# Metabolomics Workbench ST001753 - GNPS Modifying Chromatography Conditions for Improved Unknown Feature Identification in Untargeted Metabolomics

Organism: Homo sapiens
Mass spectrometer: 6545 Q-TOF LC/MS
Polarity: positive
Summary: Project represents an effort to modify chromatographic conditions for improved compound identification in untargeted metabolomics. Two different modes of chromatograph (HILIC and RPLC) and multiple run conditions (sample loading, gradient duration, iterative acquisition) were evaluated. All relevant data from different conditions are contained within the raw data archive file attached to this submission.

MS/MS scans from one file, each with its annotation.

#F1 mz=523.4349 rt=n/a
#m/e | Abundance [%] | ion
55.054 | 26 | C4H7+
57.069 | 30 | C4H9+
71.087 | 27 | 
101.059 | 74 | C5H9O2+
111.043 | 100 | C6H7O2+
111.117 | 28 | C8H15+
129.053 | 96 | C6H9O3+
242.222 | 24 | 
245.226 | 26 | C18H29+
505.427 | 38 | C32H57O4+ (loss of H2O)
Result: Ion formula probably C32H59O5+.

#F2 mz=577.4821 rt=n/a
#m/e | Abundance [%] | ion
69.070 | 22 | C5H9+
83.085 | 15 | C6H11+
97.101 | 25 | C7H13+
121.100 | 13 | 
147.116 | 52 | C11H15+
165.127 | 45 | C11H17O+
183.138 | 14 | C11H19O2+
279.232 | 12 | C18H31O2+
559.467 | 13 | 
577.480 | 100 | precursor
Result: The ion is C36H65O5+.

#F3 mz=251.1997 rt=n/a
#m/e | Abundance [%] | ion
41.039 | 22 | C3H5+
55.056 | 27 | 
67.055 | 100 | C5H7+
77.038 | 25 | C6H5+
81.069 | 67 | C6H9+
95.086 | 59 | C7H11+
98.985 | 56 | 
107.085 | 22 | C8H11+
116.877 | 22 | 
135.116 | 29 | C10H15+
Result: Likely formula C16H26O2 ([M+H]+, ion C16H27O2+).

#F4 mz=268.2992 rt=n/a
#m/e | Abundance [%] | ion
43.055 | 26 | C3H7+
55.054 | 19 | C4H7+
57.070 | 24 | C4H9+
69.070 | 30 | C5H9+
71.085 | 8 | C5H11+
83.085 | 9 | C6H11+
85.101 | 6 | C6H13+
97.102 | 18 | C7H13+
205.920 | 8 | 
268.298 | 100 | precursor
Result: The ion is C18H38N+. Class: Harmala alkaloids.

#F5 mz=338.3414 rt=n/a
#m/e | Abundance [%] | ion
55.055 | 28 | C4H7+
57.071 | 58 | C4H9+
69.070 | 62 | C5H9+
81.071 | 38 | C6H9+
83.086 | 100 | C6H11+
85.101 | 34 | C6H13+
97.101 | 67 | C7H13+
109.101 | 35 | C8H13+
149.132 | 37 | C11H17+
338.340 | 36 | precursor
Result: Level 3: C22H43NO | [M+H]+ | FA 22:1 amide or isomer. Belongs to fatty acid amide.

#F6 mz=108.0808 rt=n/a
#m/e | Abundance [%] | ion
41.039 | 9 | C3H5+ (loss of C4H5N)
53.038 | 10 | 
53.048 | 8 | 
65.038 | 22 | C5H5+ (loss of C2H5N)
67.054 | 22 | C5H7+ (loss of C2H3N)
68.049 | 5 | 
80.052 | 9 | 
91.054 | 7 | 
92.050 | 11 | C6H6N+ (loss of CH4)
108.080 | 100 | precursor
Result: [M+H]+ of C7H9N. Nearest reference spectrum 2,6-Dimethylpyridine, Cc1cccc(C)n1; the fit is partial, so an isomer is as likely. Belongs to Organoheterocyclic compounds > Pyridines and derivatives.

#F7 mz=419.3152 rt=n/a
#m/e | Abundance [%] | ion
41.039 | 6 | 
43.055 | 12 | C3H7+
57.070 | 46 | C4H9+
71.086 | 100 | C5H11+
85.101 | 17 | C6H13+
90.975 | 5 | 
129.053 | 6 | 
149.023 | 76 | C8H5O3+
167.034 | 10 | C8H7O4+
265.247 | 4 | 
Result: Bis(3,5,5-trimethylhexyl) phthalate, C26H42O4, [M+H]+, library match (level 2). SMILES CC(CCOC(=O)c1ccccc1C(=O)OCCC(C)CC(C)(C)C)CC(C)(C)C The isomer Diisononyl phthalate (CC(C)CCCCCCOC(=O)c1ccccc1C(=O)OCCCCCCC(C)C) fits about as well.

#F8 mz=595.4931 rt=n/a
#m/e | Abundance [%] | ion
121.100 | 26 | 
139.111 | 37 | C9H15O+
185.117 | 73 | C10H17O3+
279.229 | 32 | C18H31O2+
375.361 | 39 | C26H47O+
391.356 | 43 | C26H47O2+
405.371 | 23 | C27H49O2+
435.342 | 43 | 
559.471 | 100 | C36H63O4+ (loss of 2 H2O)
577.479 | 50 | C36H65O5+ (loss of H2O)
Result: Ion formula probably C36H67O6+.

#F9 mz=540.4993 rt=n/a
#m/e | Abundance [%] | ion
46.065 | 10 | C2H8N+
81.068 | 7 | 
85.028 | 20 | C4H5O2+
95.085 | 6 | C7H11+
147.113 | 3 | 
225.177 | 3 | 
469.396 | 4 | 
473.169 | 4 | 
481.422 | 8 | C30H57O4+ (loss of C3H9N)
540.497 | 100 | precursor
Result: acylcarnitine; CAR 26:0; C33H65NO4; [M+H]+.

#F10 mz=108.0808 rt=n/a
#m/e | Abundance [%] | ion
41.039 | 9 | C3H5+ (loss of C4H5N)
46.036 | 5 | 
65.038 | 22 | C5H5+ (loss of C2H5N)
67.054 | 18 | C5H7+ (loss of C2H3N)
80.049 | 7 | C5H6N+ (loss of C2H4)
81.056 | 2 | 
81.069 | 7 | 
92.050 | 14 | C6H6N+ (loss of CH4)
93.055 | 1 | 
108.081 | 100 | precursor
Result: Formula C7H9N, ion [M+H]+. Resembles 2,6-Dimethylpyridine (c1ccc(C)nc1C) but not peak for peak; possibly an isomer. Class: Pyridines and derivatives.

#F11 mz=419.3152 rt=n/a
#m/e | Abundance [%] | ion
43.055 | 10 | C3H7+
57.070 | 50 | C4H9+
71.086 | 100 | C5H11+
85.101 | 44 | C6H13+
149.023 | 59 | C8H5O3+
Result: Bis(3,5,5-trimethylhexyl) phthalate, C26H42O4, [M+H]+, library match (level 2). SMILES O(CCC(C)CC(C)(C)C)C(=O)c1ccccc1C(=O)OCCC(C)CC(C)(C)C Could also be Maxacalcitol (C=C1C(=CC=C2CCCC3(C)C2CCC3C(C)OCCC(C)(C)O)CC(O)CC1O).

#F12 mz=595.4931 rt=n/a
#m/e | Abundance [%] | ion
185.117 | 23 | C10H17O3+
277.216 | 15 | C18H29O2+
279.231 | 25 | C18H31O2+
391.355 | 50 | C26H47O2+
405.370 | 29 | C27H49O2+
435.344 | 53 | C27H47O4+
559.473 | 100 | C36H63O4+ (loss of 2 H2O)
560.474 | 24 | 
577.479 | 86 | C36H65O5+ (loss of H2O)
578.485 | 20 | 
Result: The ion is C36H67O6+.

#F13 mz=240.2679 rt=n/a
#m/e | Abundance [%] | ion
43.055 | 23 | C3H7+
55.054 | 58 | C4H7+
57.070 | 44 | C4H9+
69.070 | 88 | C5H9+
83.085 | 25 | C6H11+
86.060 | 7 | 
97.101 | 34 | C7H13+
134.094 | 11 | 
210.048 | 8 | 
240.268 | 100 | precursor
Result: The ion is C16H34N+.

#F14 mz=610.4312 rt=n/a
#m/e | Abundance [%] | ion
73.047 | 5 | 
83.086 | 8 | C6H11+
111.116 | 8 | C8H15+
141.019 | 7 | 
151.075 | 100 | C9H11O2+
355.068 | 10 | 
417.372 | 90 | C28H49O2+
418.375 | 14 | 
441.373 | 9 | C30H49O2+
482.373 | 14 | C32H50O3+•
Result: Likely formula C34H56O8 ([M+NH4]+, ion C34H60NO8+). Class: Prenol lipids.
Possible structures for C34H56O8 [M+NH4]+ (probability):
- Cc1c(OC2OC(C(=O)O)C(O)C(O)C2O)cc2c(c1C)OC(C)(CCCC(C)CCCC(C)CCCC(C)C)CC2 (in silico), p=18%
- Cc1cc(OC2OC(C(=O)O)C(O)C(O)C2O)c(C)c2c1OC(C)(CCCC(C)CCCC(C)CCCC(C)C)CC2 (in silico), p=3%
- something else, p=79%

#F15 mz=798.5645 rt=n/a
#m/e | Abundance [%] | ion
184.073 | 73 | C5H15NO4P+
185.076 | 10 | 
780.551 | 100 | C44H79NO8P+ (loss of H2O)
781.554 | 18 | 
798.553 | 5 | 
Result: Lipid PC 36:4;O (C44H80NO9P, [M+H]+); chains and positions are not fixed.

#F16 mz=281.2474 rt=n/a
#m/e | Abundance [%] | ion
43.054 | 27 | 
55.055 | 45 | C4H7+
57.070 | 72 | C4H9+
67.055 | 32 | C5H7+
69.070 | 100 | C5H9+
71.086 | 53 | C5H11+
81.070 | 92 | C6H9+
83.086 | 44 | C6H11+
95.086 | 60 | C7H11+
97.101 | 27 | C7H13+
Result: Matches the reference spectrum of 9,10-Dihydroxystearic acid. Formula C18H36O4, ion [M+H-2H2O]+, structure CCCCCCCCC(O)C(O)CCCCCCCC(=O)O. Lipid shorthand: FA 18:0;O2. Chain isomers are possible. Compound class: Fatty Acyls.

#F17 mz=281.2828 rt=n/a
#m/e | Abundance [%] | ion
43.055 | 43 | C3H7+
55.054 | 43 | C4H7+
57.070 | 79 | C4H9+
69.070 | 81 | C5H9+
71.086 | 53 | C5H11+
81.070 | 100 | C6H9+
83.086 | 72 | C6H11+
95.085 | 69 | C7H11+
97.101 | 48 | C7H13+
109.101 | 38 | C8H13+
Result: The ion is C19H37O+.

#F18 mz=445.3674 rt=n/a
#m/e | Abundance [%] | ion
57.070 | 71 | C4H9+
69.071 | 38 | C5H9+
71.085 | 80 | C5H11+
85.102 | 42 | C6H13+
97.101 | 49 | C7H13+
137.059 | 100 | C8H9O2+
221.153 | 33 | C14H21O2+
385.345 | 74 | C27H45O+ (loss of C2H4O2)
403.356 | 48 | C27H47O2+ (loss of C2H2O)
417.370 | 99 | C28H49O2+ (loss of CO)
Result: The ion is C29H49O3+. Class: Prenol lipids.

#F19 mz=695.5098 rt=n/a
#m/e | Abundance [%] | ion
56.050 | 2 | C3H6N+
60.079 | 2 | 
86.096 | 6 | C5H12N+
100.112 | 3 | C6H14N+
146.980 | 2 | 
262.253 | 3 | C18H32N+
512.440 | 8 | 
636.434 | 36 | C34H64NNaO6P+ (loss of C3H9N)
637.435 | 9 | 
695.507 | 100 | precursor
Result: Likely formula C37H73N2O6P ([M+Na]+, ion C37H73N2NaO6P+). Class: Sphingolipids.

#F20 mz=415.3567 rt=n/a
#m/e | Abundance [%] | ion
43.018 | 9 | C2H3O+
71.086 | 31 | C5H11+
119.085 | 58 | C9H11+
120.088 | 9 | 
151.075 | 100 | C9H11O2+
175.113 | 9 | 
177.091 | 14 | C11H13O2+
191.106 | 41 | C12H15O2+
205.122 | 18 | C13H17O2+
415.356 | 9 | precursor
Result: The ion is C28H47O2+.
Possible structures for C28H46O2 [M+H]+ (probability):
- CC(C)=CCCC(C)CCCC(C)CCCC1(C)CCc2cc(O)c(C)c(C)c2O1, p=15%
- CC(=CCCC(C)CCCC1(C)CCc2c(C)c(O)cc(C)c2O1)CCCC(C)C, p=8%
- CC(=CCC1=CC(=O)C(C)=C(C)C1=O)CCCC(C)CCCC(C)CCCC(C)C, p=7%
- something else, p=70%

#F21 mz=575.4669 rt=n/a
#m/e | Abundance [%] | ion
81.070 | 28 | C6H9+
97.101 | 34 | C7H13+
157.083 | 69 | 
171.101 | 80 | C9H15O3+
291.228 | 19 | 
403.354 | 47 | C27H47O2+
539.444 | 22 | C36H59O3+ (loss of 2 H2O)
557.456 | 100 | C36H61O4+ (loss of H2O)
558.461 | 25 | 
575.467 | 65 | precursor
Result: The ion is C36H63O5+.

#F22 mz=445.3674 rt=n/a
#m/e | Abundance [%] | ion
57.070 | 70 | C4H9+
69.070 | 38 | C5H9+
71.085 | 43 | C5H11+
83.086 | 53 | C6H11+
85.101 | 35 | C6H13+
109.102 | 36 | C8H13+
111.116 | 51 | C8H15+
139.075 | 100 | C8H11O2+
307.299 | 42 | C21H39O+
445.369 | 35 | precursor
Result: The ion is C29H49O3+.

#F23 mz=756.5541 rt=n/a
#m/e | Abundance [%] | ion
184.072 | 100 | C5H15NO4P+
756.549 | 81 | precursor
Result: phosphatidylcholine; PC 34:3; C42H78NO8P; [M+H]+.

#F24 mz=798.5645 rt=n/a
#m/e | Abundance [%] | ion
184.072 | 69 | C5H15NO4P+
780.552 | 100 | C44H79NO8P+ (loss of H2O)
781.556 | 21 | 
798.557 | 4 | precursor
Result: Lipid PC 36:4;O (C44H80NO9P, [M+H]+); chains and positions are not fixed.

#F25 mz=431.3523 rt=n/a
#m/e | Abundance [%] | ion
57.069 | 19 | C4H9+
71.085 | 16 | C5H11+
97.101 | 12 | C7H13+
119.085 | 12 | C9H11+
167.069 | 100 | C9H11O3+
181.085 | 8 | C10H13O3+
193.087 | 9 | 
207.101 | 10 | C12H15O3+
367.799 | 10 | 
431.352 | 36 | precursor
Result: Ion formula probably C28H47O3+.

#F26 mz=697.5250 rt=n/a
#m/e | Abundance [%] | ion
86.097 | 6 | C5H12N+
146.981 | 2 | C2H5NaO4P+
514.458 | 13 | 
515.459 | 2 | 
638.451 | 36 | C34H66NNaO6P+ (loss of C3H9N)
639.453 | 6 | 
697.524 | 100 | precursor
Result: Lipid SM 32:1;O2 (C37H75N2O6P, [M+Na]+); chains and positions are not fixed.

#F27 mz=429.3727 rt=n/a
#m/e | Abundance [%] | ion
57.070 | 17 | C4H9+
71.086 | 13 | C5H11+
85.101 | 9 | C6H13+
163.111 | 22 | C11H15O+
165.090 | 100 | C10H13O2+
177.090 | 9 | C11H13O2+
191.106 | 9 | C12H15O2+
205.122 | 13 | C13H17O2+
219.137 | 9 | C14H19O2+
429.372 | 61 | precursor
Result: The ion is C29H49O2+. Class: Prenol lipids.

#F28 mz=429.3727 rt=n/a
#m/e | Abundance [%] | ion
57.070 | 16 | C4H9+
85.102 | 8 | C6H13+
149.095 | 8 | C10H13O+
163.110 | 16 | 
165.090 | 100 | C10H13O2+
177.091 | 20 | C11H13O2+
205.121 | 13 | C13H17O2+
219.134 | 9 | 
261.184 | 8 | C17H25O2+
429.371 | 45 | precursor
Result: The ion is C29H49O2+. Class: Prenol lipids.

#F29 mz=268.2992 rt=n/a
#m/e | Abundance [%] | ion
41.040 | 14 | 
43.054 | 12 | C3H7+
55.055 | 42 | C4H7+
57.071 | 31 | C4H9+
69.070 | 58 | C5H9+
71.087 | 29 | 
83.085 | 27 | C6H11+
88.979 | 10 | 
97.101 | 12 | C7H13+
268.297 | 100 | precursor
Result: The ion is C18H38N+. Class: Harmala alkaloids.

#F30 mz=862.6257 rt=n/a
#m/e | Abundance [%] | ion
264.269 | 11 | C18H34N+
502.496 | 9 | C34H64NO+
520.508 | 100 | C34H66NO2+
521.512 | 11 | 
538.516 | 13 | C34H68NO3+
682.560 | 6 | 
844.611 | 50 | 
845.619 | 11 | 
Result: [M+H]+ of C46H87NO13. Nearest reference: Hex2Cer 18:1;O2/16:0; the fit is partial. Class: dihexosylceramide.
